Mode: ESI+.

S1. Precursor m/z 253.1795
strong (>30%): 79.054 [C6H7+] 81.070 [C6H9+] 95.086 [C7H11+] 109.065 [C7H9O+] 235.169 [C15H23O2+ loss of H2O]
medium (5-30%): 55.055 [C4H7+] 56.965 57.034 [C3H5O+] 67.054 [C5H7+] 91.054 [C7H7+] 93.070 [C7H9+] 105.070 [C8H9+] 107.086 [C8H11+] 119.086 [C9H11+] 133.101 [C10H13+] 179.143 [C12H19O+ loss of C3H6O2] 212.107 221.112
Result: Level 3: related to FA 18:3;O, with -C3H6 (-42.0470 Da). Likely C15H24O3, observed as [M+H]+. The scaffold is a hypothesis. Retention 170 s.

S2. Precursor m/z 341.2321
strong (>30%): 55.055 [C4H7+] 67.054 [C5H7+] 79.054 [C6H7+] 81.070 [C6H9+] 91.054 [C7H7+] 93.070 [C7H9+] 95.086 [C7H11+] 105.070 [C8H9+] 107.085 [C8H11+] 117.070 [C9H9+] 119.085 [C9H11+] 131.086 [C10H11+] 145.101 [C11H13+] 267.068 273.185 [C18H25O2+ loss of CH8O3] 291.196 [C18H27O3+ loss of CH6O2] 305.212 [C19H29O3+ loss of 2 H2O] 323.226
Result: Composition C19H33O5+; not identified further. Estimated probability 1.00. Retention 162 s.

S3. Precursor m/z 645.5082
strong (>30%): 55.055 [C4H7+] 67.054 [C5H7+] 69.070 [C5H9+] 79.054 [C6H7+] 81.070 [C6H9+] 91.054 [C7H7+] 93.070 [C7H9+] 95.085 [C7H11+] 105.070 [C8H9+] 107.085 [C8H11+] 119.086 [C9H11+] 337.273 [C21H37O3+] 645.508 [C40H69O6+ precursor]
medium (5-30%): 71.086 [C5H11+] 83.086 [C6H11+] 97.101 [C7H13+] 109.101 [C8H13+] 131.085 [C10H11+]
Result: Ion formula probably C40H69O6+. Estimated probability 0.69. Retention 190 s.

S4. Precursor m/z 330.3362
strong (>30%): 330.336 [C20H44NO2+ precursor]
medium (5-30%): 57.070 [C4H9+] 70.065 [C4H8N+] 88.076 [C4H10NO+] 106.086 [C4H12NO2+] 312.326 [C20H42NO+ loss of H2O]
weak (<5%): 55.055 [C4H7+] 67.054 69.070 [C5H9+] 71.086 [C5H11+] 81.070 83.085 [C6H11+] 85.101 [C6H13+] 93.070 97.101 [C7H13+] 102.091 [C5H12NO+] 277.216 295.226
Result: Level 3: related to the [M+H]+ ion of 2,2'-(Tetradecylimino)diethanol, CCCCCCCCCCCCCCN(CCO)CCO, with +C2H4 (+28.0313 Da). So [M+H]+ of C20H43NO2. Most simply C2H4 more (chain two carbons longer, or two methyls), position undetermined. The scaffold is a hypothesis. Retention 173 s.

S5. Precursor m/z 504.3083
strong (>30%): 86.095 363.289 [C23H39O3+]
medium (5-30%): 55.054 [C4H7+] 62.059 [C2H8NO+] 67.053 [C5H7+] 69.069 [C5H9+] 71.072 79.053 [C6H7+] 81.069 [C6H9+] 91.054 [C7H7+] 93.069 95.086 [C7H11+] 104.107 [C5H14NO+] 107.085 [C8H11+] 121.101 [C9H13+] 125.000 [C2H6O4P+] 163.015 [C5H8O4P+] 184.073 [C5H15NO4P+]
Result: Composition C25H47NO7P+; not identified further. Estimated probability 1.00. Retention 176 s.

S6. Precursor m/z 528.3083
strong (>30%): 387.289 [C25H39O3+]
medium (5-30%): 55.055 [C4H7+] 57.034 [C3H5O+] 67.054 [C5H7+] 69.070 [C5H9+] 79.054 [C6H7+] 81.070 [C6H9+] 86.096 [C5H12N+] 91.054 [C7H7+] 93.070 [C7H9+] 95.085 [C7H11+] 104.107 [C5H14NO+] 105.070 [C8H9+] 107.085 [C8H11+] 117.070 [C9H9+] 119.086 [C9H11+] 131.086 [C10H11+] 184.073 [C5H15NO4P+]
Result: Composition C27H47NO7P+; not identified further. Estimated probability 0.99. Retention 174 s.

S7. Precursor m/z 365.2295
strong (>30%): 221.115 [C11H18NaO3+] 235.131 [C12H20NaO3+] 365.231 [C19H34NaO5+ precursor]
medium (5-30%): 55.055 [C4H7+] 67.054 [C5H7+] 69.070 [C5H9+] 79.054 [C6H7+] 81.070 [C6H9+] 91.054 [C7H7+] 93.070 [C7H9+] 95.085 [C7H11+] 101.060 [C5H9O2+] 179.069 [C8H12NaO3+] 191.105 [C10H16NaO2+] 209.115 [C10H18NaO3+] 253.142 [C12H22NaO4+] 277.141 [C14H22NaO4+ loss of C5H12O] 347.222
Result: Likely formula C19H34O5 ([M+Na]+, ion C19H34NaO5+). Estimated probability 0.98. Retention 182 s.

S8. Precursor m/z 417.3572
strong (>30%): 55.055 [C4H7+] 57.034 [C3H5O+] 57.070 [C4H9+] 69.070 [C5H9+] 75.044 [C3H7O2+] 83.086 [C6H11+] 97.101 [C7H13+]
medium (5-30%): 59.049 [C3H7O+] 67.054 [C5H7+] 71.086 [C5H11+] 81.070 [C6H9+] 87.044 [C4H7O2+] 93.055 [C3H9O3+] 95.086 [C7H11+] 111.117 [C8H15+] 131.070 [C6H11O3+] 149.081 [C6H13O4+] 167.091 [C6H15O5+]
Result: Likely formula C24H48O5 ([M+H]+, ion C24H49O5+). Class: Glycerolipids. Estimated probability 0.87. Retention 193 s.
Structure candidates for C24H48O5 [M+H]+, most likely first: CCCCCCCCC=CCCCCCCCCOCC(O)COCC(O)CO, p=0.44; CCCCCCCCC=CCCCCCCCCOC(CO)COCC(O)CO, p=0.12; other, p=0.44

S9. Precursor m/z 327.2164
strong (>30%): 55.018 55.055 [C4H7+] 67.054 [C5H7+] 79.054 [C6H7+] 81.070 [C6H9+] 91.054 [C7H7+] 93.070 [C7H9+] 95.086 [C7H11+] 109.101 [C8H13+] 111.080 [C7H11O+] 119.086 [C9H11+] 137.096 [C9H13O+] 277.216 291.196 [C18H27O3+ loss of 2 H2O]
medium (5-30%): 69.070 [C5H9+] 83.086 [C6H11+] 107.086 [C8H11+] 309.206 [C18H29O4+ loss of H2O]
Result: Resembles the [M+H-H2O]+ spectrum of FA 18:2;O3 (m/z 311.2217); the precursor differs by +O. Ion formula C18H31O5+. The link is tentative. Retention 166 s.

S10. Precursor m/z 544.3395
strong (>30%): 86.096 [C5H12N+] 184.073
medium (5-30%): 60.081 [C3H10N+] 104.107 [C5H14NO+] 125.000
weak (<5%): 71.073 98.984 544.339 [C26H52NNaO7P+ precursor]
Result: Composition C26H52NNaO7P+; not identified further. Another ion of the same compound would help confirm this. Estimated probability 0.91. Retention 172 s.

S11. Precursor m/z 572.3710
strong (>30%): 86.096 [C5H12N+] 104.107 [C5H14NO+] 184.073
medium (5-30%): 60.081 [C3H10N+] 125.000 572.370 [C28H56NNaO7P+ precursor]
weak (<5%): 67.054 71.073 91.054 98.984 387.289 554.359
Result: Composition C28H56NNaO7P+; not identified further. Another ion of the same compound would help confirm this. Estimated probability 0.91. Retention 178 s.

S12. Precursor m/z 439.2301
strong (>30%): 439.228 [C21H36NaO8+ precursor]
medium (5-30%): 96.018 97.026 [C3H6NaO2+] 156.039 169.047 [C6H10NaO4+] 269.136 [C12H22NaO5+] 337.162 [C16H26NaO6+] 393.188 [C19H30NaO7+ loss of C2H6O] 421.221 [C21H34NaO7+ loss of H2O]
weak (<5%): 81.070 [C6H9+] 113.021 [C3H6NaO3+] 205.083 [C10H14NaO3+] 255.121 [C11H20NaO5+] 295.115 [C13H20NaO6+] 295.151 [C14H24NaO5+] 297.131 [C13H22NaO6+] 313.162 [C14H26NaO6+] 325.162 [C15H26NaO6+]
Result: Likely formula C21H36O8 ([M+Na]+, ion C21H36NaO8+). Estimated probability 0.94. Retention 157 s.

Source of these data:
Acquired on: Q Exactive
Preparation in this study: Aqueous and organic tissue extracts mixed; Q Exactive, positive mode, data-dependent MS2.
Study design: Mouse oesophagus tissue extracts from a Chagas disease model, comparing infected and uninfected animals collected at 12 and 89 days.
Run type: pooled QC
Method: Q Exactive, positive mode, ddMS2
Study: Mice GIMap Oesophagus Positive
MassIVE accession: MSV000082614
